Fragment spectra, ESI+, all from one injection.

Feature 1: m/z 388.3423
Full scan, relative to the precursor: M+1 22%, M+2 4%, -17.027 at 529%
{57.0707, 141} C4H9+
{71.0861, 184} C5H11+
{89.0601, 197}
{101.0595, 206} C5H9O2+
{111.0444, 470} C6H7O2+
{117.0554, 177} C5H9O3+
{129.0546, 1000} C6H9O3+
{147.0654, 707} C6H11O4+
Assignment: Composition C22H46NO4+; not identified further. Observed at 4.4 min. Collision energy 30.

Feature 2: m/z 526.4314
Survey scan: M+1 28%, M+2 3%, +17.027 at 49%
{57.0707, 280} C4H9+
{71.0863, 437} C5H11+
{85.1021, 317} C6H13+
{89.0604, 1000}
{109.1321, 235}
{130.9644, 234}
{133.0863, 951}
{168.9841, 237}
{177.1118, 324}
{180.8938, 241}
Assignment: Ion C27H60NO8+, likely [M+NH4]+ of C27H56O8; structure open. Observed at 4.3 min. Collision energy 30.
Ranked candidates for C27H56O8 [M+NH4]+: CCCCCCCCCCCCCOCCOCCOCCOCCOCCOCCOCCO (0.63); CC(C)CCCCCCCCCCOCCOCCOCCOCCOCCOCCOCCO (0.04); other (0.33)

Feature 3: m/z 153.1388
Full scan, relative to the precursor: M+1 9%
{83.0607, 6} C4H7N2+
{93.0704, 10} C7H9+
{97.0766, 7} C5H9N2+
{109.0767, 9} C6H9N2+
{111.0808, 16}
{123.0922, 10} C7H11N2+
{124.0996, 30}
{153.1387, 1000} precursor
Assignment: Composition C9H17N2+; not identified further. Observed at 4.3 min. Collision energy 30.

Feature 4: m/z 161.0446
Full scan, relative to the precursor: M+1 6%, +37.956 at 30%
{69.0345, 308} C4H5O+
{83.0859, 59}
{97.0289, 183} C5H5O2+
{99.0084, 66} C4H3O3+
{101.0964, 170}
{113.0237, 1000} C5H5O3+
{125.0239, 119} C6H5O3+
Assignment: Tentative composition C6H9O5+. Observed at 4.4 min. Collision energy 30.

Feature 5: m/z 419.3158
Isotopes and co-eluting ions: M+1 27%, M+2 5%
{57.0709, 455} C4H9+
{71.0865, 1000} C5H11+
{85.1020, 508} C6H13+
{127.1486, 43} C9H19+
{149.0234, 547} C8H5O3+
{167.0350, 33}
Assignment: Formula C26H42O4 ([M+H]+), rings plus double bonds: 6. No structure assigned. Observed at 4.3 min. Collision energy 30.

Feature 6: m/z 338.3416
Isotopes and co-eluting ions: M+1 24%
{57.0708, 350} C4H9+
{69.0707, 564} C5H9+
{81.0705, 536} C6H9+
{83.0861, 593} C6H11+
{101.0595, 352}
{101.0978, 342}
{144.1677, 348}
{256.2626, 421}
{338.3413, 1000} precursor
Assignment: Composition C22H44NO+; not identified further. Observed at 4.4 min. Collision energy 30.

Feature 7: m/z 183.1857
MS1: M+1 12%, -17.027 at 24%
{57.0710, 41} C4H9+
{71.0864, 195} C5H11+
{83.0861, 32} C6H11+
{84.0815, 60} C5H10N+
{86.0971, 118} C5H12N+
{98.0972, 154} C6H12N+
{98.9847, 28}
{100.1126, 134} C6H14N+
{113.1078, 88} C6H13N2+
{119.1486, 26}
{123.0807, 87}
{137.0963, 25}
{154.1587, 48}
{165.1382, 25}
{183.1856, 1000} precursor
Assignment: Composition C11H23N2+; not identified further. Observed at 4.4 min. Collision energy 30.
Ranked candidates for C11H22N2 [M+H]+: N,N'-dipentylmethanediimine, CCCCCN=C=NCCCCC (0.10); other (0.90)

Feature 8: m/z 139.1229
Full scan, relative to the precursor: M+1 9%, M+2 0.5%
{83.0611, 28} C4H7N2+
{97.0649, 6}
{109.0767, 15} C6H9N2+
{110.0843, 47}
{121.0400, 6}
{139.1230, 1000} precursor
Assignment: Ion C8H15N2+, likely [M+H]+ of C8H14N2; structure open. Observed at 4.4 min. Collision energy 30.

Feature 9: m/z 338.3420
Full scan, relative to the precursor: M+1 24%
{53.9062, 223}
{69.0709, 393} C5H9+
{71.0862, 371} C5H11+
{81.0711, 299} C6H9+
{83.0863, 625} C6H11+
{97.1019, 650} C7H13+
{114.0920, 406} C6H12NO+
{212.2249, 324}
{225.8144, 327}
{241.0775, 308}
{256.2632, 491}
{321.3171, 434} C22H41O+
{338.3416, 1000} precursor
Assignment: Composition C22H44NO+; not identified further. Observed at 4.3 min. Collision energy 30.

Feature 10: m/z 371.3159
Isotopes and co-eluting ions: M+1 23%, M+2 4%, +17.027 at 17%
{55.0553, 47} C4H7+
{57.0710, 163} C4H9+ (piece *CCCC)
{71.0865, 284} C5H11+
{83.0499, 43} C5H7O+
{101.0604, 398} C5H9O2+
{111.0447, 442} C6H7O2+
{129.0549, 1000} C6H9O3+
{147.0654, 545} C6H11O4+
{268.2628, 94}
Assignment: [M+H]+, C22H42O4, CCCCC(CC)COC(=O)CCCCC(=O)OCC(CC)CCCC, Di(2-ethylhexyl) adipate [level 2]. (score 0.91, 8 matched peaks). Observed at 4.3 min. Collision energy 30.

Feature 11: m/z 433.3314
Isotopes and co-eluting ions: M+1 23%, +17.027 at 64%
{71.0863, 1000} C5H11+
{72.0471, 458}
{85.1018, 728} C6H13+
{149.0235, 519} C8H5O3+
{210.2558, 451}
{334.2045, 487}
Assignment: Composition C27H45O4+; not identified further. Observed at 4.3 min. Collision energy 30.
Ranked candidates for C27H44O4 [M+H]+: CC(C)CCCCCCCOC(=O)c1ccccc1C(=O)OCCCCCCC(C)C (0.17); 2-O-decyl 1-O-nonyl benzene-1,2-dicarboxylate, CCCCCCCCCCOC(=O)c1ccccc1C(=O)OCCCCCCCCC (0.11); CC(C)CCCCCCCCOC(=O)c1ccccc1C(=O)OCCCCCC(C)C (0.07); CC(C)CCCCCCCCCCCCCOC(=O)c1ccccc1C(=O)OC(C)C (0.07); 2-O-(8-methylnonyl) 1-O-nonyl benzene-1,2-dicarboxylate, CCCCCCCCCOC(=O)c1ccccc1C(=O)OCCCCCCCC(C)C (0.06); other (0.52)

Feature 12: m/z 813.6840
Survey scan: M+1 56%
{62.9519, 57}
{86.0969, 93} C5H12N+
{183.8923, 67}
{184.0737, 1000} C5H15NO4P+
{484.1928, 99}
Assignment: SM 42:2;O2, C47H93N2O6P, [M+H]+; sphingomyelin by its class-specific fragments. Only the total of carbons and double bonds is known. Observed at 4.4 min. Collision energy 30.

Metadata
Sample origin: Homo sapiens
Instrument: Thermo Q Exactive Orbitrap
Clinical group: MSUD after liver transplant
Extract: methanol
Material: whole blood
Method: reversed-phase C18, positive mode
Run details: chromatography: Reversed phase; Phenomenex Kinetex C18 (30 x 2.1mm,1.7um); disease state: MSUD with transplant
Project: Untargeted lipidomics characterization of blood samples from patients with maple syrup urine disease (MSUD) in comparison to healthy controls
